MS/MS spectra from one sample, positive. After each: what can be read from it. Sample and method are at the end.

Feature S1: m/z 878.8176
Mz:69.0714 h:5, Mz:97.1016 h:4 ion:C7H13+, Mz:577.5205 h:100 ion:C37H69O4+, Mz:577.6520 h:5, Mz:578.5099 h:6 ion:C36H68NO4+, Mz:579.5369 h:100 ion:C37H71O4+, Mz:605.5490 h:55 ion:C39H73O4+, Mz:605.6416 h:9, Mz:606.5654 h:9, Mz:878.8126 h:11 ion:precursor
What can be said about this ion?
Level 3: TG 52:1 | C55H104O6 | [M+NH4]+. It comes off at 686 s.

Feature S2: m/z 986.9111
Mz:81.0682 h:11, Mz:160.0319 h:7, Mz:263.2419 h:14, Mz:425.3808 h:6, Mz:530.8499 h:6, Mz:573.4778 h:9, Mz:601.5140 h:100 ion:C39H69O4+, Mz:659.5900 h:5, Mz:687.6241 h:71 ion:C45H83O4+, Mz:688.6282 h:9, Mz:689.6428 h:60 ion:C45H85O4+, Mz:689.7464 h:8, Mz:690.6786 h:5 ion:C45H88NO3+, Mz:986.9027 h:39 ion:precursor
Best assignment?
triacylglycerol; TG 60:3; C63H116O6; [M+NH4]+. Sum composition; the individual chains are not resolved. It comes off at 716 s.

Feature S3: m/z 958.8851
Mz:69.0450 h:13, Mz:85.0959 h:6, Mz:95.0829 h:11, Mz:238.8995 h:12, Mz:601.5153 h:100 ion:C39H69O4+, Mz:603.5322 h:8 ion:C39H71O4+, Mz:631.5626 h:10 ion:C41H75O4+, Mz:659.5954 h:44 ion:C43H79O4+, Mz:659.7054 h:7 ion:C46H91O+, Mz:661.6179 h:59, Mz:661.7242 h:6 ion:C46H93O+, Mz:662.6290 h:7, Mz:685.6225 h:20, Mz:958.8819 h:23 ion:precursor
What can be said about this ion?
Level 3: TG 58:3 | C61H112O6 | [M+NH4]+. It comes off at 703 s.

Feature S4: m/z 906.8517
Mz:577.5208 h:9 ion:C37H69O4+, Mz:579.5314 h:13 ion:C37H71O4+, Mz:605.5493 h:100 ion:C39H73O4+, Mz:607.5681 h:49 ion:C39H75O4+, Mz:633.5764 h:17 ion:C41H77O4+, Mz:906.8469 h:8 ion:precursor
Best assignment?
Lipid: TG 54:1 (C57H108O6, [M+NH4]+). Only the total of carbons and double bonds is known. It comes off at 700 s.

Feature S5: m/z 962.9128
Mz:60.0450 h:10, Mz:85.0961 h:28, Mz:263.2372 h:25 ion:C18H31O+, Mz:364.3631 h:16, Mz:577.5090 h:100 ion:C36H67NO4+•, Mz:577.5933 h:14 ion:C39H77O2+, Mz:578.5273 h:10, Mz:605.5557 h:28, Mz:633.5829 h:21 ion:C41H77O4+, Mz:661.6074 h:42 ion:C43H81O4+, Mz:663.6365 h:73, Mz:689.6552 h:36, Mz:690.6452 h:20, Mz:694.6703 h:13 ion:C44H88NO4+
Best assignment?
Composition C61H120NO6+; not identified further. Class: Glycerolipids. It comes off at 723 s.

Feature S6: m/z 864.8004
Mz:135.1168 h:9 ion:C10H15+, Mz:556.8682 h:7, Mz:563.5017 h:19 ion:C36H67O4+, Mz:565.5143 h:100 ion:C36H69O4+, Mz:565.6317 h:7, Mz:566.5288 h:5, Mz:577.5187 h:78 ion:C37H69O4+, Mz:579.5269 h:17, Mz:591.4426 h:6, Mz:591.5287 h:85, Mz:592.5237 h:5, Mz:604.4293 h:4, Mz:796.5009 h:13, Mz:864.8125 h:5
Annotation?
triacylglycerol; TG 51:1; C54H102O6; [M+NH4]+. It comes off at 669 s.

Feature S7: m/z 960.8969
Mz:69.0469 h:6, Mz:397.3609 h:8, Mz:575.4998 h:43 ion:C37H67O4+, Mz:603.5323 h:88 ion:C39H71O4+, Mz:631.5706 h:6, Mz:659.5967 h:31 ion:C43H79O4+, Mz:661.6108 h:100 ion:C43H81O4+, Mz:661.6979 h:15, Mz:662.6049 h:6 ion:C42H80NO4+, Mz:663.6221 h:74, Mz:664.6348 h:6, Mz:687.6345 h:61, Mz:949.9620 h:6, Mz:960.8948 h:50 ion:precursor
What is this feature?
Composition C61H118NO6+; not identified further. It comes off at 715 s.

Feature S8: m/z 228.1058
Mz:93.0570 h:28 ion:C6H7N+•, Mz:106.0650 h:100 ion:C7H8N+, Mz:142.0287 h:4, Mz:150.0408 h:5, Mz:168.0472 h:18 ion:C8H10NOS+, Mz:186.0579 h:44 ion:C8H12NO2S+
What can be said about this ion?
Likely formula C11H17NO2S ([M+H]+, ion C11H18NO2S+). It comes off at 755 s.
Chance of each structure for C11H17NO2S [M+H]+: N-(2-propan-2-ylsulfonylethyl)aniline, CC(C)S(=O)(=O)CCNc1ccccc1 0.12; none of these 0.88

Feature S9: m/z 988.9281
Mz:263.2346 h:12 ion:C18H31O+, Mz:265.2495 h:9, Mz:319.2697 h:6, Mz:575.5039 h:33 ion:C37H67O4+, Mz:577.5873 h:6 ion:C39H77O2+, Mz:603.5334 h:100 ion:C39H71O4+, Mz:661.5861 h:8, Mz:687.6301 h:8 ion:C45H83O4+, Mz:689.6465 h:73 ion:C45H85O4+, Mz:691.5083 h:7, Mz:691.6654 h:33, Mz:715.6692 h:20, Mz:970.8184 h:6, Mz:988.9276 h:34 ion:precursor
Which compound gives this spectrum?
Composition C63H122NO6+; not identified further. Class: Glycerolipids. It comes off at 722 s.

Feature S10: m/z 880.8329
Mz:313.2786 h:16, Mz:383.3182 h:5, Mz:579.5352 h:100 ion:C37H71O4+, Mz:579.6639 h:7, Mz:580.5316 h:15 ion:C36H70NO4+, Mz:606.5665 h:6, Mz:607.5635 h:45 ion:C39H75O4+, Mz:657.7061 h:8, Mz:715.3344 h:8, Mz:753.4949 h:6
Which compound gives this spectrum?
Lipid: TG 52:0 (C55H106O6, [M+NH4]+). It comes off at 696 s.

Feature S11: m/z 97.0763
Mz:47.0414 h:13, Mz:54.0356 h:33, Mz:56.0491 h:100 ion:C3H6N+, Mz:56.0863 h:12, Mz:81.1146 h:12, Mz:84.0953 h:12, Mz:89.9900 h:12
What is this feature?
Composition C5H9N2+; not identified further. It comes off at 734 s.

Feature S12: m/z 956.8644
Mz:81.9459 h:13, Mz:175.1448 h:9, Mz:227.7467 h:7, Mz:575.5072 h:10, Mz:599.4932 h:52 ion:C38H65NO4+•, Mz:617.5128 h:8 ion:C39H69O5+, Mz:657.5673 h:22 ion:C42H75NO4+•, Mz:659.5981 h:100 ion:C43H79O4+, Mz:660.5827 h:10, Mz:661.6032 h:5, Mz:683.5823 h:6, Mz:691.6248 h:6 ion:C44H83O5+, Mz:939.8184 h:16, Mz:956.8622 h:31 ion:precursor
What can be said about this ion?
Composition C61H114NO6+; not identified further. It comes off at 686 s.

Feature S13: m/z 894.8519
Mz:243.2053 h:5, Mz:579.5540 h:12, Mz:593.5548 h:100, Mz:594.5524 h:8, Mz:607.5695 h:23, Mz:621.5806 h:8 ion:C40H77O4+
Annotation?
triacylglycerol; TG 53:0; C56H108O6; [M+NH4]+. Only the total of carbons and double bonds is known. It comes off at 709 s.

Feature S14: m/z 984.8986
Mz:97.0995 h:11, Mz:237.2589 h:9, Mz:317.2358 h:20 ion:C20H31NO2+•, Mz:359.2835 h:10, Mz:425.4041 h:18, Mz:599.4998 h:91 ion:C39H67O4+, Mz:685.6070 h:24 ion:C45H81O4+, Mz:686.7163 h:8 ion:C47H92NO+, Mz:687.6256 h:100 ion:C45H83O4+, Mz:688.6237 h:9 ion:C44H82NO4+, Mz:785.6799 h:10, Mz:845.8201 h:11, Mz:967.8754 h:28, Mz:984.8908 h:83 ion:precursor
Which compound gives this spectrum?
Composition C63H118NO6+; not identified further. It comes off at 707 s.

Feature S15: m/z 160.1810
Mz:65.0429 h:6, Mz:72.0808 h:100 ion:C4H10N+, Mz:95.0556 h:6, Mz:126.1279 h:18
Which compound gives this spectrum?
Composition C8H22N3+; not identified further. Class: Organonitrogen compounds. It comes off at 760 s.

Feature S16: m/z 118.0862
Mz:44.9072 h:4, Mz:58.0651 h:100 ion:C3H8N+, Mz:59.0723 h:8, Mz:72.0847 h:4, Mz:89.0328 h:9, Mz:89.0491 h:5, Mz:102.0594 h:43, Mz:102.1147 h:7, Mz:110.9766 h:4
What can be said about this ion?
Composition C5H12NO2+; not identified further. It comes off at 838 s.

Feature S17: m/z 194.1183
Mz:58.0647 h:13 ion:C3H8N+, Mz:63.9870 h:4, Mz:107.0436 h:15, Mz:135.0436 h:100 ion:C8H7O2+, Mz:135.1017 h:6, Mz:135.1484 h:7, Mz:147.0823 h:16
What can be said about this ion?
Likely formula C11H15NO2 ([M+H]+, ion C11H16NO2+). It comes off at 833 s.
Chance of each structure for C11H15NO2 [M+H]+: pentyl pyridine-4-carboxylate, CCCCCOC(=O)c1ccncc1 0.13; 1,3-Benzodioxolylbutanamine, CCC(N)Cc1ccc2c(c1)OCO2 0.04; none of these 0.83

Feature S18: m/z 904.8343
Mz:59.9803 h:4, Mz:81.0784 h:4, Mz:137.1325 h:4 ion:C10H17+, Mz:575.4986 h:23 ion:C37H67O4+, Mz:577.5177 h:13 ion:C37H69O4+, Mz:578.1867 h:5, Mz:603.5340 h:100 ion:C39H71O4+, Mz:604.5247 h:6 ion:C38H70NO4+, Mz:604.5751 h:4, Mz:605.5472 h:77 ion:C39H73O4+, Mz:605.7191 h:5, Mz:607.5661 h:39 ion:C39H75O4+, Mz:631.5677 h:12 ion:C41H75O4+, Mz:631.6461 h:6
Best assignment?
Lipid: TG 54:2 (C57H106O6, [M+NH4]+). Only the total of carbons and double bonds is known. It comes off at 687 s.

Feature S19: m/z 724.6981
Mz:95.0847 h:11 ion:C7H11+, Mz:96.0920 h:9, Mz:97.1014 h:8 ion:C7H13+, Mz:111.1145 h:10, Mz:117.0885 h:6, Mz:147.1101 h:11, Mz:161.1321 h:12 ion:C12H17+, Mz:189.1618 h:17, Mz:207.2133 h:6, Mz:233.2265 h:7 ion:C17H29+, Mz:285.2585 h:7 ion:C21H33+, Mz:369.3521 h:100 ion:C27H45+, Mz:376.8139 h:6, Mz:395.3704 h:11
Best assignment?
CE 22:1, C49H86O2, [M+NH4]+; cholesteryl ester by its class-specific fragments. The chain is known only by its carbons and double bonds. It comes off at 717 s.

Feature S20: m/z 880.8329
Mz:46.0681 h:4, Mz:129.0635 h:8, Mz:181.0945 h:6, Mz:192.1844 h:6, Mz:579.5350 h:100 ion:C37H71O4+, Mz:580.5509 h:5, Mz:581.5250 h:5, Mz:599.5286 h:5, Mz:607.5688 h:12 ion:C39H75O4+, Mz:608.5585 h:9 ion:C38H74NO4+, Mz:880.8250 h:62 ion:precursor
Identity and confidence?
triacylglycerol; TG 52:0; C55H106O6; [M+NH4]+. It comes off at 719 s.

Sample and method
Organism or sample type: Canis lupus familiaris
Study design: Primary metabolites were profiled in dog gastrointestinal tract contents from four sites: duodenum, ileum, colon and rectum. Samples came from six dogs euthanized for unrelated reasons.
Method: LC-QTOF CSH column, positive mode, MS/MS
Material: colon contents (pooled)
Title: Metabolomics Workbench ST000328 - GNPS - Primary metabolites at different points along dog gastrointestinal tract (CSH chromatography)
Repository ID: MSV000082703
